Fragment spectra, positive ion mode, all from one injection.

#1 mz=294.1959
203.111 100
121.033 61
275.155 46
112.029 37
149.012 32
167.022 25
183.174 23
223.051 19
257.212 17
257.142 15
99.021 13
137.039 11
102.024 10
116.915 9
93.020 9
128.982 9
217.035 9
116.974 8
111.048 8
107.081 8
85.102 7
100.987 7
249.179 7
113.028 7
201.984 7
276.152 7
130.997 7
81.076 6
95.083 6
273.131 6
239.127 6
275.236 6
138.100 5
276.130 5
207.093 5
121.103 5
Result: Unknown. Elutes at 274 s.

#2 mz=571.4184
297.203 100 C15H30NaO4+
294.194 74
294.696 31
275.151 14
298.208 14
299.209 7
331.178 6
167.023 6
203.114 5
223.055 5
349.192 5
Result: Ion formula C30H60NaO8+; adduct and structure open. Elutes at 280 s.

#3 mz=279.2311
279.231 100 precursor
95.085 50 C7H11+
123.118 13
195.137 10 C12H19O2+ (loss of C6H12)
109.098 10
223.169 9 C14H23O2+ (loss of C4H8)
173.136 9
145.101 8 C11H13+
277.183 8
221.151 7
261.222 7 C18H29O+ (loss of H2O)
165.987 6
151.150 6
252.213 6
254.152 6
121.101 5 C9H13+
209.001 5
224.119 5
234.922 5
249.166 5
131.069 5
131.086 5 C10H11+
230.108 5
237.997 5
174.140 4
191.148 4
209.149 4
213.013 4
275.046 4
181.105 4
181.160 4
205.144 4
225.214 4
135.121 4
163.125 4
177.130 4
Result: Ion formula C18H31O2+; adduct and structure open. Elutes at 287 s.

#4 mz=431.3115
326.270 100 C19H36NO3+
106.050 95 C3H8NO3+
145.060 59 C5H9N2O3+
413.299 44 C22H41N2O5+ (loss of H2O)
163.071 27 C5H11N2O4+
327.276 25
355.264 20
298.275 19 C18H36NO2+
116.031 18
397.314 16
280.261 16
414.309 15
395.288 15
308.257 14
233.224 11
309.258 9
83.084 9
109.102 8 C8H13+
415.330 7
146.066 7
93.070 7 C7H9+
251.243 7
227.191 6
125.132 6 C9H17+
300.271 5
431.316 5 precursor
227.143 5 C16H19O+
83.062 5
199.146 5
200.157 5
252.281 5
86.096 4 C5H12N+
137.132 4 C10H17+
188.186 4
148.127 4
252.234 4
Result: Likely formula C22H42N2O6 ([M+H]+, ion C22H43N2O6+). Elutes at 288 s.
Possible structures for C22H42N2O6 [M+H]+ (probability): N-3-hydroxy-13-methyl-hexadecanoyl glycyl-serine, CC(C)CCCCCCCCCCCC(O)CC(=O)NCC(=O)NC(CO)C(=O)O: 46% | CCCCCCCCCCCCCCC(O)CC(=O)NCC(=O)NC(CO)C(=O)O (in silico): 4% | none of these: 50%

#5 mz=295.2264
277.216 100 C18H29O2+ (loss of H2O)
179.144 83 C12H19O+
93.066 15
278.217 13
195.102 10 C11H15O3+
99.081 10 C6H11O+
151.109 9
141.090 9
180.153 9
161.130 8
259.206 8 C18H27O+ (loss of 2 H2O)
147.116 8
235.169 8 C15H23O2+ (loss of C3H8O)
238.114 8
177.127 7 C12H17O+
97.063 7
282.164 7
135.117 7 C10H15+
194.055 7
163.144 6
254.194 6
81.072 6
233.119 6
154.939 6
189.134 5
121.107 5
168.024 5
199.084 5
222.020 5
131.032 5
160.008 5
245.226 5
97.101 5 C7H13+
111.116 5 C8H15+
153.139 5
107.046 4
Result: Likely formula C18H30O3 ([M+H]+, ion C18H31O3+). Elutes at 296 s.

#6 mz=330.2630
312.253 100 C18H34NO3+ (loss of H2O)
76.039 66 C2H6NO2+
330.263 24 precursor
219.210 23 C16H27+
237.222 21
313.261 18
220.215 10
97.101 9 C7H13+
135.117 9 C10H15+
121.103 7
238.222 7
97.068 6
266.248 5 C17H32NO+ (loss of CH2O2 + H2O)
294.243 5 C18H32NO2+ (loss of 2 H2O)
83.085 4 C6H11+
Result: Putatively 3-hydroxyhexadecanoyl glycine (C18H35NO4, [M+H]+): C(CCCCCCCCCCCC)C(O)CC(=O)NCC(=O)O The spectrum does not place double bonds or branches. Elutes at 297 s.

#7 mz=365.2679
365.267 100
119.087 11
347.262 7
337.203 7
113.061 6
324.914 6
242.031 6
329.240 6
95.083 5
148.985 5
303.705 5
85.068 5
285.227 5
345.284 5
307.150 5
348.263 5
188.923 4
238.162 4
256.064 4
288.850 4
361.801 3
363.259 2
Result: No annotation. Elutes at 301 s.

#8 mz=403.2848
151.075 100 C9H11O2+
385.279 50
191.107 31 C12H15O2+
177.087 30
149.096 26 C10H13O+
95.085 23 C7H11+
163.148 20 C12H19+
176.082 19
83.085 17 C6H11+
205.122 16 C13H17O2+
403.287 16 precursor
162.072 15
131.051 13
105.066 13
131.074 13
86.066 12
384.346 12
401.329 12
189.124 12
95.011 11
401.182 11
109.103 11
119.085 11 C9H11+
145.100 11 C11H13+
163.076 11 C10H11O2+
385.329 11
111.113 10
135.081 10 C9H11O+
165.079 10
124.083 10
130.076 10
229.196 9 C17H25+
123.118 9
153.080 9
212.115 9
357.248 9
Result: Ion formula C25H39O4+; adduct and structure open. Elutes at 308 s.

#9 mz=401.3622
201.185 100 C12H25O2+
95.086 62 C7H11+
219.195 49 C12H27O3+
183.174 43 C12H23O+
359.295 38
81.070 29 C6H9+
283.266 28
83.085 22 C6H11+
109.101 21 C8H13+
399.325 21
131.105 20
85.103 17
85.064 16
93.071 16 C7H9+
131.088 16
121.101 14 C9H13+
147.117 14 C11H15+
105.070 13 C8H9+
175.152 12
341.294 12
135.116 12 C10H15+
277.213 11
323.277 11
177.167 10
215.177 10
220.203 10
245.224 10
201.140 9
342.290 9
181.125 8
99.119 8
217.190 8
117.070 8 C9H9+
202.190 8
133.097 8
185.134 8
Result: Ion formula C24H49O4+; adduct and structure open. Elutes at 310 s.

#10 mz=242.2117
201.185 100 C12H25O2+ (loss of C2H3N)
219.194 49
183.173 28
202.185 9
103.075 9 C5H11O2+
95.087 6
220.202 5
101.060 4 C5H9O2+
Result: Ion formula C14H28NO2+; adduct and structure open. This ion alone may not settle the call. Elutes at 310 s.

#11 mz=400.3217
359.294 100 C24H39O2+ (loss of C2H3N)
323.272 74 C24H35+ (loss of C2H7NO2)
121.101 49 C9H13+
341.285 40 C24H37O+ (loss of C2H5NO)
263.197 34
95.086 32 C7H11+
123.116 27 C9H15+
360.298 25
107.086 25 C8H11+
149.135 21
109.104 20
135.115 20
163.147 18
324.270 16
195.137 16
213.163 15 C16H21+
177.130 15
177.160 15
147.117 15 C11H15+
133.101 15 C10H13+
175.145 14
181.127 12
122.103 12
163.112 12 C11H15O+
235.168 12
227.178 12
115.073 12
81.073 11
249.184 11 C16H25O2+
217.184 11
231.212 11
215.173 10
169.131 10
149.099 10
161.133 10 C12H17+
136.118 9
Result: Ion formula C26H42NO2+; adduct and structure open. Elutes at 312 s.

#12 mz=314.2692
132.102 100 C6H14NO2+
86.097 80 C5H12N+
314.270 17 precursor
268.264 14 C17H34NO+ (loss of CH2O2)
183.174 14 C12H23O+
133.105 9
Result: Likely formula C18H35NO3 ([M+H]+, ion C18H36NO3+). Elutes at 317 s.
Possible structures for C18H35NO3 [M+H]+ (probability): 2-(dodecanoylamino)-4-methylpentanoic acid, CCCCCCCCCCCC(=O)NC(CC(C)C)C(=O)O: 30% | none of these: 70%

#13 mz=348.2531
166.086 100 C9H12NO2+
120.081 51 C8H10N+
167.090 10
183.174 4 C12H23O+
Result: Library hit: N-Dodecanoylphenylalanine; C21H33NO3; [M+H]+; C(=O)(CCCCCCCCCCC)NC(Cc1ccccc1)C(=O)O. Branching and double-bond position are not determined by this spectrum. Elutes at 318 s.

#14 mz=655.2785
294.150 100
637.267 59 C34H39F2N4O4S+ (loss of H2O)
115.053 43 C9H7+
270.127 35
316.132 30
638.271 27
653.383 16
295.148 15
234.130 15
235.132 14
180.083 13
655.281 13 precursor
91.053 12 C7H7+
257.118 12
231.117 12
408.166 11
156.079 11
229.104 11
254.096 10
121.064 10 C8H9O+
144.080 10 C10H10N+
432.195 9
255.101 9
639.276 8
217.094 8
286.129 8 C11H22F2NO3S+
272.158 8
253.101 7
295.183 7
228.094 7 C10H12F2N3O+
363.167 7
203.060 6
226.077 6 C13H9FN3+
407.162 6 C20H27N2O5S+
420.194 6
431.272 6
Result: Level 4: C34H40F2N4O5S | [M+H]+. Elutes at 319 s.

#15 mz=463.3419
357.278 100 C24H37O2+
175.115 12
176.161 12
121.103 12
221.151 11
358.256 11
411.330 11
81.064 10
300.702 10
119.093 10
236.183 10
94.074 9
161.129 9
173.135 9
281.225 8
353.010 8
358.289 8
169.086 8 C9H13O3+
226.019 8
211.158 8
215.085 8
287.244 7
417.245 7
225.159 7
347.216 7
183.045 7
392.134 7
89.062 6
93.071 6
166.085 6
201.166 6
340.279 6
425.747 6
96.087 6
136.083 6
170.109 6
Result: Ion formula C28H47O5+; adduct and structure open. Elutes at 350 s.
Possible structures for C28H46O5 [M+H]+ (probability): Hippuristanol, CC1CC2(OC3CC4C5CCC6CC(O)CCC6(C)C5C(O)CC4(C)C3C2(C)O)OC1(C)C: 8% | CC(C)C(=O)OC1CCC2(C)C(CCC3C2CC(O)C2(C)C(C(C)CCC(=O)O)CCC32)C1: 4% | none of these: 88%

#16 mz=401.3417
137.060 100 C8H9O2+
177.092 29
95.088 17
191.107 17 C12H15O2+
109.101 16 C8H13+
163.076 14 C10H11O2+
164.074 14
109.068 11
135.123 11
138.060 11
83.087 10
203.184 10
137.134 8
149.132 8 C11H17+
81.070 8 C6H9+
85.101 7 C6H13+
125.145 7
149.097 7
305.247 6 C20H33O2+ (loss of C7H12)
123.116 6 C9H15+
195.104 6
263.284 5
234.225 5
149.062 5
245.227 5 C18H29+
219.141 5
84.070 5
107.079 5
178.098 5
178.172 5
233.156 5
287.266 5
303.227 5
151.074 4
205.137 4
219.208 4
Result: Ion formula C27H45O2+; adduct and structure open. Elutes at 408 s.
Possible structures for C27H44O2 [M+H]+ (probability): 2,8-dimethyl-2-(4,8,12-trimethyltridecyl)chromen-6-ol, Cc1cc(O)cc2c1OC(C)(CCCC(C)CCCC(C)CCCC(C)C)C=C2: 34% | CC(=CCCC1(C)CCc2cc(O)cc(C)c2O1)CCCC(C)CCCC(C)C: 10% | CC(C)=CCCC(C)CCCC(C)CCCC1(C)CCc2cc(O)cc(C)c2O1: 10% | CC(=CCCC(C)CCCC1(C)CCc2cc(O)cc(C)c2O1)CCCC(C)C: 7% | none of these: 39%

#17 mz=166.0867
120.080 100 C8H10N+ (loss of CH2O2)
84.044 10 C4H6NO+ (loss of C5H6O)
149.055 10
118.071 10
103.050 9
125.068 8
131.040 8
Result: Ion formula C9H12NO2+; adduct and structure open. Possibly formed in the source. Elutes at 414 s.

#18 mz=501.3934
357.278 100 C24H37O2+
358.289 17
247.169 13 C16H23O2+
79.055 10
127.081 9
181.122 9 C11H17O2+
339.268 9 C24H35O+
209.161 9
107.089 8
95.084 8
161.135 8
207.141 8
133.097 7
195.143 7
119.082 7
261.184 6 C17H25O2+
129.071 6
135.118 6
189.126 6
357.233 6
187.143 6
121.101 5 C9H13+
142.957 5
147.119 5
149.130 5
163.109 5
197.123 5
163.154 5
359.290 5
93.070 4 C7H9+
124.109 4
146.111 4
243.222 4
249.190 4
105.070 4 C8H9+
203.178 4
Result: Ion formula C32H53O4+; adduct and structure open. Elutes at 430 s.

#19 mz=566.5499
264.269 100 C18H34N+
548.540 38 C36H70NO2+ (loss of H2O)
265.273 22
282.280 16
252.274 10
530.530 8 C36H68NO+ (loss of 2 H2O)
549.548 8
518.510 7
308.299 6
284.294 6 C18H38NO+
236.239 5
550.553 4
247.244 4
292.293 4
531.531 4
548.473 4
Result: Fragments are those of a ceramide. Mass fits Cer 18:1;O2/18:0, C36H71NO3, as [M+H]+. Elutes at 495 s.

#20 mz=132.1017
86.097 100 C5H12N+ (loss of CH2O2)
132.102 53 precursor
111.021 24
97.011 23
106.014 20
109.020 13
120.026 13
88.002 6
112.015 6
87.100 5
103.053 5
Result: Likely formula C6H13NO2 ([M+H]+, ion C6H14NO2+). Likely class: Carboxylic acids and derivatives. Elutes at 537 s.
Possible structures for C6H13NO2 [M+H]+ (probability): Leucine, CC(C)CC(N)C(=O)O: 45% | Isoleucine, CCC(C)C(N)C(=O)O: 9% | none of these: 46%

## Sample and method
Source: Homo sapiens
Mass spectrometer: maXis
Study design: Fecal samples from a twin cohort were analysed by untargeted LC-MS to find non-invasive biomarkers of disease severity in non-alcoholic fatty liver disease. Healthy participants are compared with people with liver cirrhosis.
Material: feces
Extract: methanol-water (1:1)
Clinical group: healthy
Method: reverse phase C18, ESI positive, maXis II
Project: twin study
Keywords: fecal, NAFLD, twins
MassIVE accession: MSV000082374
